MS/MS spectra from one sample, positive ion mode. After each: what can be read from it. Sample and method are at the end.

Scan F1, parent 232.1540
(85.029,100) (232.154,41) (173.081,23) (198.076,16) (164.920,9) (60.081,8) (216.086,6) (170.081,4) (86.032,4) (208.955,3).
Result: [M+H]+ of CAR 4:0, C11H21NO4 (rule-based lipid annotation). Elutes at 35 s.
Peak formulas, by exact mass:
m/z 60.081 C3H10N+ (loss of C8H12O4)
m/z 85.029 C4H5O2+ (loss of C7H17NO2)
m/z 173.081 C8H13O4+ (loss of C3H9N)
m/z 232.154 C11H22NO4+ (precursor)

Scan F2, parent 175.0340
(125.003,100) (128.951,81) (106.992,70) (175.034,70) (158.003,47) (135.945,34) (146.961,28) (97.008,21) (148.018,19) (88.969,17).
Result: No confident match or formula. Elutes at 60 s.

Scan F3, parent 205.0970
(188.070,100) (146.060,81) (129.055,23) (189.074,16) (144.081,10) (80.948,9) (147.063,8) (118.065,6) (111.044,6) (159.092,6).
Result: Level 3: C11H12N2O2 | [M+H]+ | Tryptophan or isomer | NC(Cc1c[nH]c2ccccc12)C(=O)O Ambiguous: O=C(O)CNCc1c[nH]c2ccccc12 fits too. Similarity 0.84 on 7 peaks. Elutes at 68 s.
Peak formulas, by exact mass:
m/z 118.065 C8H8N+ (loss of C3H5NO2)
m/z 144.081 C10H10N+ (loss of CH3NO2)
m/z 146.060 C9H8NO+ (loss of C2H5NO)
m/z 159.092 C10H11N2+ (loss of CH2O2)
m/z 188.070 C11H10NO2+ (loss of NH3)

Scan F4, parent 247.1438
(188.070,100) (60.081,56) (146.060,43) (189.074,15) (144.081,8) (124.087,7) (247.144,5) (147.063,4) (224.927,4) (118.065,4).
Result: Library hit: Hypaphorine; C14H18N2O2; [M+H]+; C[N+](C)(C)C(Cc1c[nH]c2ccccc12)C(=O)[O-]. Isomers are not excluded. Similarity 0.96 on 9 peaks. Elutes at 84 s.
Peak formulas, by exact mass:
m/z 60.081 C3H10N+ protonated trimethylamine
m/z 118.065 C8H8N+ from *c1c[nH]c2ccccc12
m/z 144.081 C10H10N+ (loss of C4H9NO2)
m/z 146.060 C9H8NO+ (loss of C5H11NO)
m/z 188.070 C11H10NO2+ (loss of C3H9N)
m/z 247.144 C14H19N2O2+ (precursor)

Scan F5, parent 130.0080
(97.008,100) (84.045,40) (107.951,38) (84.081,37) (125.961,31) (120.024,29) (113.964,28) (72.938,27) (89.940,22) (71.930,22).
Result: Unknown. Elutes at 87 s.

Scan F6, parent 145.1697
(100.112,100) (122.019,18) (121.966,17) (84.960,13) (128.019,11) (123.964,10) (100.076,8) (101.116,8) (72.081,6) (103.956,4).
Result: C8H21N2+; most likely C8H20N2 as [M+H]+. No structure assigned. (p = 0.92). Elutes at 124 s.
Peak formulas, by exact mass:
m/z 72.081 C4H10N+ (loss of C4H11N)
m/z 100.112 C6H14N+ (loss of C2H7N)

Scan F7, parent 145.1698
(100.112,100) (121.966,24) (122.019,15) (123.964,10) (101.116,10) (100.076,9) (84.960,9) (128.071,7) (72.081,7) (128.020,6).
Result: C8H21N2+; most likely C8H20N2 as [M+H]+. No structure assigned. Likely class: Organonitrogen compounds. (p = 0.92). Elutes at 135 s.
Structure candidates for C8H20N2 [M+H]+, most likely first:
N,N'-diethylbutane-1,4-diamine, CCNCCCCNCC, p=27%
not listed, p=73%
Peak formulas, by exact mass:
m/z 72.081 C4H10N+ (loss of C4H11N)
m/z 100.112 C6H14N+ (loss of C2H7N)

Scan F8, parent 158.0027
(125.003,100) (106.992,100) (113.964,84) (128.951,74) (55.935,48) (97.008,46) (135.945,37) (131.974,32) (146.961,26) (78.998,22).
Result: Not annotated. Elutes at 139 s.

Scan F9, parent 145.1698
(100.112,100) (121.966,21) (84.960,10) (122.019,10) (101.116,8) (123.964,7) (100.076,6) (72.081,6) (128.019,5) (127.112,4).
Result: C8H21N2+; most likely C8H20N2 as [M+H]+. No structure assigned. (p = 0.93). Elutes at 145 s.
Structure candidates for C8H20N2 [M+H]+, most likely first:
N,N'-diethylbutane-1,4-diamine, CCNCCCCNCC, p=28%
not listed, p=72%
Peak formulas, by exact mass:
m/z 72.081 C4H10N+ (loss of C4H11N)
m/z 100.112 C6H14N+ (loss of C2H7N)

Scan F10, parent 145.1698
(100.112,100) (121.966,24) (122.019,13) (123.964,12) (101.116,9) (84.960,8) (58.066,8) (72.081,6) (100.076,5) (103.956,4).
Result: C8H21N2+; most likely C8H20N2 as [M+H]+. No structure assigned. Likely class: Organonitrogen compounds. (p = 0.91). Elutes at 155 s.
Structure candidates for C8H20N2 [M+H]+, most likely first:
N,N'-diethylbutane-1,4-diamine, CCNCCCCNCC, p=27%
not listed, p=73%
Peak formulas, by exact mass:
m/z 58.066 C3H8N+ (loss of C5H13N)
m/z 72.081 C4H10N+ (loss of C4H11N)
m/z 100.112 C6H14N+ (loss of C2H7N)

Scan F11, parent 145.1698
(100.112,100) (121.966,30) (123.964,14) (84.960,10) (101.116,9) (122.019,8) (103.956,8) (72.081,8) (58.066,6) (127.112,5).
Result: C8H21N2+; most likely C8H20N2 as [M+H]+. No structure assigned. (p = 0.92). Elutes at 166 s.
Structure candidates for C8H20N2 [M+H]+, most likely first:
N,N'-diethylbutane-1,4-diamine, CCNCCCCNCC, p=28%
not listed, p=72%
Peak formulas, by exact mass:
m/z 58.066 C3H8N+ (loss of C5H13N)
m/z 72.081 C4H10N+ (loss of C4H11N)
m/z 100.112 C6H14N+ (loss of C2H7N)

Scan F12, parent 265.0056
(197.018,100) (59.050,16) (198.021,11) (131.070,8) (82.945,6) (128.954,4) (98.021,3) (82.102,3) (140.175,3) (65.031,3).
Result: No annotation. Elutes at 167 s.

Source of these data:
Species: Homo sapiens
Mass spectrometer: Q Exactive
Material: blood plasma
Dataset: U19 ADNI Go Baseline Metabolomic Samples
